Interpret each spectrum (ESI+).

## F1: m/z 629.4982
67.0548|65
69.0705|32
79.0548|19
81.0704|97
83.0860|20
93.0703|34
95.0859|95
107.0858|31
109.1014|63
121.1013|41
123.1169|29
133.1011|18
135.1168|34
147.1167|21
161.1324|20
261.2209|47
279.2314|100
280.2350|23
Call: Ion formula C36H69O8+; adduct and structure open. Class: Fatty Acyls. Confidence 0.92. Retention time: 9.9 min.
Peak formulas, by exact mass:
  279.2314 = C18H31O2+
  261.2209 = C18H29O+
  161.1324 = C12H17+
  109.1014 = C8H13+
  107.0858 = C8H11+
  95.0859 = C7H11+
  93.0703 = C7H9+
  83.0860 = C6H11+
  81.0704 = C6H9+
  79.0548 = C6H7+
  69.0705 = C5H9+
  67.0548 = C5H7+

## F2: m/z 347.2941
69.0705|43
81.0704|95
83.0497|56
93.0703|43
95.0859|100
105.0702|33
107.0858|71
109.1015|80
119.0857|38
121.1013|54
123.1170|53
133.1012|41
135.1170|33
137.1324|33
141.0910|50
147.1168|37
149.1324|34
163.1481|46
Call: Ion formula C23H39O2+; adduct and structure open. Confidence 0.99. Retention time: 10.0 min.
Peak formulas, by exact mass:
  163.1481 = C12H19+
  149.1324 = C11H17+
  141.0910 = C8H13O2+
  137.1324 = C10H17+
  119.0857 = C9H11+
  109.1015 = C8H13+
  107.0858 = C8H11+
  105.0702 = C8H9+
  95.0859 = C7H11+
  93.0703 = C7H9+
  83.0497 = C5H7O+
  81.0704 = C6H9+
  69.0705 = C5H9+

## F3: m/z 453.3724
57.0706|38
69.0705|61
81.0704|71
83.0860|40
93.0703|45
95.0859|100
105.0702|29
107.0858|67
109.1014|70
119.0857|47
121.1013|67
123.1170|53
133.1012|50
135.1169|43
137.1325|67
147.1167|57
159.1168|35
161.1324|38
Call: Ion formula C31H49O2+; adduct and structure open. Confidence 1.00. Retention time: 10.1 min.
Peak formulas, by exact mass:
  161.1324 = C12H17+
  137.1325 = C10H17+
  119.0857 = C9H11+
  109.1014 = C8H13+
  107.0858 = C8H11+
  105.0702 = C8H9+
  95.0859 = C7H11+
  93.0703 = C7H9+
  83.0860 = C6H11+
  81.0704 = C6H9+
  69.0705 = C5H9+
  57.0706 = C4H9+

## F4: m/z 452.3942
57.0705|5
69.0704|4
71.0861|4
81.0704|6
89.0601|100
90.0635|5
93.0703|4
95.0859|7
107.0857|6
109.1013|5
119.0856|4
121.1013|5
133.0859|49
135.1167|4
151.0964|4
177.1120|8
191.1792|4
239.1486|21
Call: C24H54NO6+; most likely C24H50O6 as [M+NH4]+. No structure assigned. Confidence 0.92. Retention time: 10.1 min.
Peak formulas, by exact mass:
  239.1486 = C10H23O6+
  109.1013 = C8H13+
  107.0857 = C8H11+
  95.0859 = C7H11+
  81.0704 = C6H9+
  69.0704 = C5H9+
  57.0705 = C4H9+
Ranked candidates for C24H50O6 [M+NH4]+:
  0.30 CCCCCCCCCCCCCCOCCOCCOCCOCCOCCO
  0.06 CCCCCCCCCCCCC(C)OCCOCCOCCOCCOCCO (in silico)
  0.03 CCCCCCCCCCCC(CC)OCCOCCOCCOCCOCCO (in silico)
  0.61 something else

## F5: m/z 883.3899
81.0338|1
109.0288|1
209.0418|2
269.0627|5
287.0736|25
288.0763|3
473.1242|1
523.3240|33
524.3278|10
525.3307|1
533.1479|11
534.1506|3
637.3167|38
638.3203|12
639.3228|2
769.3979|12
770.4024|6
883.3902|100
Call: No annotation. Retention time: 10.2 min.

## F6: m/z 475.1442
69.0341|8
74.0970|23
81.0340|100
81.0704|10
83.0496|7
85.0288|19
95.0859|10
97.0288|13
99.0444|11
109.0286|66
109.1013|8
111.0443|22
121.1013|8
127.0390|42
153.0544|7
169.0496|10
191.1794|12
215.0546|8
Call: Tentative composition C20H27O13+. Confidence 0.85. Retention time: 10.2 min.
Peak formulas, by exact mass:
  215.0546 = C9H11O6+
  191.1794 = C14H23+
  169.0496 = C8H9O4+
  153.0544 = C8H9O3+
  127.0390 = C6H7O3+
  111.0443 = C6H7O2+
  109.1013 = C8H13+
  109.0286 = C6H5O2+
  99.0444 = C5H7O2+
  97.0288 = C5H5O2+
  95.0859 = C7H11+
  85.0288 = C4H5O2+
  83.0496 = C5H7O+
  81.0704 = C6H9+
  81.0340 = C5H5O+
  69.0341 = C4H5O+

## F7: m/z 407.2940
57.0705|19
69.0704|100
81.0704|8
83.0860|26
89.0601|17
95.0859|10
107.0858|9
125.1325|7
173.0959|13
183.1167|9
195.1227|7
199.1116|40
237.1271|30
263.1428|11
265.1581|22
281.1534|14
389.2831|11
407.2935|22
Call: Ion formula C28H39O2+; adduct and structure open. Confidence 0.97. Retention time: 10.2 min.
Peak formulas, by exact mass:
  407.2935 = C28H39O2+ (precursor)
  281.1534 = C19H21O2+
  265.1581 = C19H21O+
  263.1428 = C19H19O+
  237.1271 = C17H17O+
  199.1116 = C14H15O+
  183.1167 = C14H15+
  173.0959 = C12H13O+
  125.1325 = C9H17+
  107.0858 = C8H11+
  95.0859 = C7H11+
  83.0860 = C6H11+
  81.0704 = C6H9+
  69.0704 = C5H9+
  57.0705 = C4H9+

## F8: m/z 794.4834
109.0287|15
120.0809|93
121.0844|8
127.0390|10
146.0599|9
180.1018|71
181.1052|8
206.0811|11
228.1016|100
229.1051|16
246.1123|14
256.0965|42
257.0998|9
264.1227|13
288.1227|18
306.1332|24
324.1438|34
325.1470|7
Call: Ion formula C46H68NO10+; adduct and structure open. Confidence 0.98. Retention time: 10.3 min.
Peak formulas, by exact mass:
  324.1438 = C16H22NO6+
  306.1332 = C16H20NO5+
  288.1227 = C16H18NO4+
  264.1227 = C14H18NO4+
  256.0965 = C15H14NO3+
  246.1123 = C14H16NO3+
  228.1016 = C14H14NO2+
  206.0811 = C11H12NO3+
  180.1018 = C10H14NO2+
  146.0599 = C9H8NO+
  127.0390 = C6H7O3+
  120.0809 = C8H10N+
  109.0287 = C6H5O2+

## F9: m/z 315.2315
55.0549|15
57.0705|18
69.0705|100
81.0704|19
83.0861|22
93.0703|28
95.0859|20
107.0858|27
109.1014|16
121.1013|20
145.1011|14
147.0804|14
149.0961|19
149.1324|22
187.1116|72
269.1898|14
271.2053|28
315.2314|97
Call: Ion formula C21H31O2+; adduct and structure open. Confidence 1.00. Retention time: 10.4 min.
Peak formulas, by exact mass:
  315.2314 = C21H31O2+ (precursor)
  271.2053 = C19H27O+
  269.1898 = C19H25O+
  187.1116 = C13H15O+
  149.1324 = C11H17+
  109.1014 = C8H13+
  107.0858 = C8H11+
  95.0859 = C7H11+
  93.0703 = C7H9+
  83.0861 = C6H11+
  81.0704 = C6H9+
  69.0705 = C5H9+
  57.0705 = C4H9+
  55.0549 = C4H7+

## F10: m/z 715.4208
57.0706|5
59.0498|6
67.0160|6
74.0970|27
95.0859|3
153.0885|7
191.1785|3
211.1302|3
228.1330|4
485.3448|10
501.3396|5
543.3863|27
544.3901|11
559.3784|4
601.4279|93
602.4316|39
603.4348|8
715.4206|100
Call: Unassigned. Retention time: 10.4 min.

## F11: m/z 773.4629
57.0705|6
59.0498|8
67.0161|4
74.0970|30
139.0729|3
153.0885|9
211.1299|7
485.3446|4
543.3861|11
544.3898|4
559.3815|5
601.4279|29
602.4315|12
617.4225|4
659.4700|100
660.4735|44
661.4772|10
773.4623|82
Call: Not annotated. Retention time: 10.5 min.

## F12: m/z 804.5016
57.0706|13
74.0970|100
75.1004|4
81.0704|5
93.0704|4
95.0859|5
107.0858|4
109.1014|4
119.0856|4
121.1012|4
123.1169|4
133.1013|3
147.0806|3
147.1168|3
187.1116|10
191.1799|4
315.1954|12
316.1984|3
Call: No annotation. Retention time: 10.5 min.

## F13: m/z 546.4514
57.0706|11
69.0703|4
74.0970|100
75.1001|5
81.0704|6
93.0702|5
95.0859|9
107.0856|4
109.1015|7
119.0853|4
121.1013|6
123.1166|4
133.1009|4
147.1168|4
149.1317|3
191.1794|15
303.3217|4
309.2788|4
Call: Ion formula C34H60NO4+; adduct and structure open. Confidence 0.99. Retention time: 10.6 min.
Peak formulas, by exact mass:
  309.2788 = C20H37O2+
  191.1794 = C14H23+
  109.1015 = C8H13+
  107.0856 = C8H11+
  95.0859 = C7H11+
  93.0702 = C7H9+
  81.0704 = C6H9+
  57.0706 = C4H9+

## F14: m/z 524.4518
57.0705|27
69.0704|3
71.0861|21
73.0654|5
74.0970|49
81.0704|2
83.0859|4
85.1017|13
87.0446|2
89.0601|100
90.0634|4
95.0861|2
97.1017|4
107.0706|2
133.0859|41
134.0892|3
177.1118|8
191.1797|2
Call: Ion formula C28H62NO7+; adduct and structure open. Confidence 0.99. Retention time: 10.6 min.
Peak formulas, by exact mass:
  85.1017 = C6H13+
  73.0654 = C4H9O+
  71.0861 = C5H11+
  57.0705 = C4H9+

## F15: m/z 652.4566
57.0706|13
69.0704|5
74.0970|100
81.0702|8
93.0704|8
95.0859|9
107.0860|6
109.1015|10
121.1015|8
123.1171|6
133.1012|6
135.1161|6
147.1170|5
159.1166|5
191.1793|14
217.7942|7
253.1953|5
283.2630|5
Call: Ion formula C40H62NO6+; adduct and structure open. Confidence 0.99. Retention time: 10.7 min.
Peak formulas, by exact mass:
  283.2630 = C18H35O2+
  253.1953 = C19H25+
  191.1793 = C14H23+
  109.1015 = C8H13+
  107.0860 = C8H11+
  95.0859 = C7H11+
  93.0704 = C7H9+
  81.0702 = C6H9+
  69.0704 = C5H9+
  57.0706 = C4H9+

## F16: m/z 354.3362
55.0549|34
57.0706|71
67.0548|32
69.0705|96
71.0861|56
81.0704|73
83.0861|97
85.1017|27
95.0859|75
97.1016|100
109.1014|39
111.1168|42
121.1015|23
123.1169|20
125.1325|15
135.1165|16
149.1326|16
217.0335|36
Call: Ion formula C22H44NO2+; adduct and structure open. Confidence 1.00. Retention time: 10.7 min.
Peak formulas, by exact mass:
  149.1326 = C11H17+
  125.1325 = C9H17+
  111.1168 = C8H15+
  109.1014 = C8H13+
  97.1016 = C7H13+
  95.0859 = C7H11+
  85.1017 = C6H13+
  83.0861 = C6H11+
  81.0704 = C6H9+
  71.0861 = C5H11+
  69.0705 = C5H9+
  67.0548 = C5H7+
  57.0706 = C4H9+
  55.0549 = C4H7+

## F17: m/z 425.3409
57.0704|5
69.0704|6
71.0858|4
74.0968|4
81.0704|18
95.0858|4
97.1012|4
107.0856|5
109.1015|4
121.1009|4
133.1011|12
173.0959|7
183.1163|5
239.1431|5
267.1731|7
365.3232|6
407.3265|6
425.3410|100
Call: Ion formula C29H45O2+; adduct and structure open. Confidence 1.00. Retention time: 10.7 min.
Peak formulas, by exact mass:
  425.3410 = C29H45O2+ (precursor)
  239.1431 = C17H19O+
  183.1163 = C14H15+
  173.0959 = C12H13O+
  109.1015 = C8H13+
  107.0856 = C8H11+
  97.1012 = C7H13+
  95.0858 = C7H11+
  81.0704 = C6H9+
  71.0858 = C5H11+
  69.0704 = C5H9+
  57.0704 = C4H9+

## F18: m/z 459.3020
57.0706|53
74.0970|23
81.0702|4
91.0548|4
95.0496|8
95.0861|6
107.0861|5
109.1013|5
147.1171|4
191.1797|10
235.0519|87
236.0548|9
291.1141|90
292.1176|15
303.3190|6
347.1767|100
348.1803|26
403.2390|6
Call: C28H44O3P+; most likely C28H43O3P as [M+H]+. No structure assigned. Confidence 0.90. Retention time: 10.7 min.
Peak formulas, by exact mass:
  403.2390 = C24H36O3P+
  347.1767 = C20H28O3P+
  291.1141 = C16H20O3P+
  235.0519 = C12H12O3P+
  191.1797 = C14H23+
  109.1013 = C8H13+
  107.0861 = C8H11+
  95.0861 = C7H11+
  91.0548 = C7H7+
  57.0706 = C4H9+
Ranked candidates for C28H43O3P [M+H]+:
  0.15 bis(2,4-ditert-butylphenyl) hydrogen phosphite, CC(C)(C)c1ccc(OP(O)Oc2ccc(C(C)(C)C)cc2C(C)(C)C)c(C(C)(C)C)c1
  0.03 bis(3,4-ditert-butylphenyl) hydrogen phosphite, CC(C)(C)c1ccc(OP(O)Oc2ccc(C(C)(C)C)c(C(C)(C)C)c2)cc1C(C)(C)C
  0.82 something else

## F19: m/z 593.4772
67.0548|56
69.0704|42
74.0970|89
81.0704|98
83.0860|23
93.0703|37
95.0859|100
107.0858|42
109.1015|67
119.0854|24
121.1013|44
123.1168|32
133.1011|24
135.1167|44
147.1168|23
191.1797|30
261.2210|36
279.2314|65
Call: Ion formula C36H65O6+; adduct and structure open. Confidence 0.99. Retention time: 10.8 min.
Peak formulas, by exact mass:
  279.2314 = C18H31O2+
  261.2210 = C18H29O+
  191.1797 = C14H23+
  119.0854 = C9H11+
  109.1015 = C8H13+
  107.0858 = C8H11+
  95.0859 = C7H11+
  93.0703 = C7H9+
  83.0860 = C6H11+
  81.0704 = C6H9+
  69.0704 = C5H9+
  67.0548 = C5H7+

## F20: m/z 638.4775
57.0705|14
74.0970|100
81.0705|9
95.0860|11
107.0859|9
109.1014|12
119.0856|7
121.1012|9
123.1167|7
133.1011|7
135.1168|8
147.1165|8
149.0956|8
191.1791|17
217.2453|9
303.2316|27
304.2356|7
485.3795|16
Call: Ion formula C40H64NO5+; adduct and structure open. Confidence 1.00. Retention time: 10.8 min.
Peak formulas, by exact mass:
  303.2316 = C20H31O2+
  191.1791 = C14H23+
  119.0856 = C9H11+
  109.1014 = C8H13+
  107.0859 = C8H11+
  95.0860 = C7H11+
  81.0705 = C6H9+
  57.0705 = C4H9+

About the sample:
Source given for the study: environmental samples
Mass spectrometer: Q Exactive HF
Preparation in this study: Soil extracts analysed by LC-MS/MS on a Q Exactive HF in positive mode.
Material: forest soil
Method: positive mode LC-MS/MS, Q Exactive HF
Setting: forest
Dataset: Tuebingen Forest Soil Meta-Metabolome
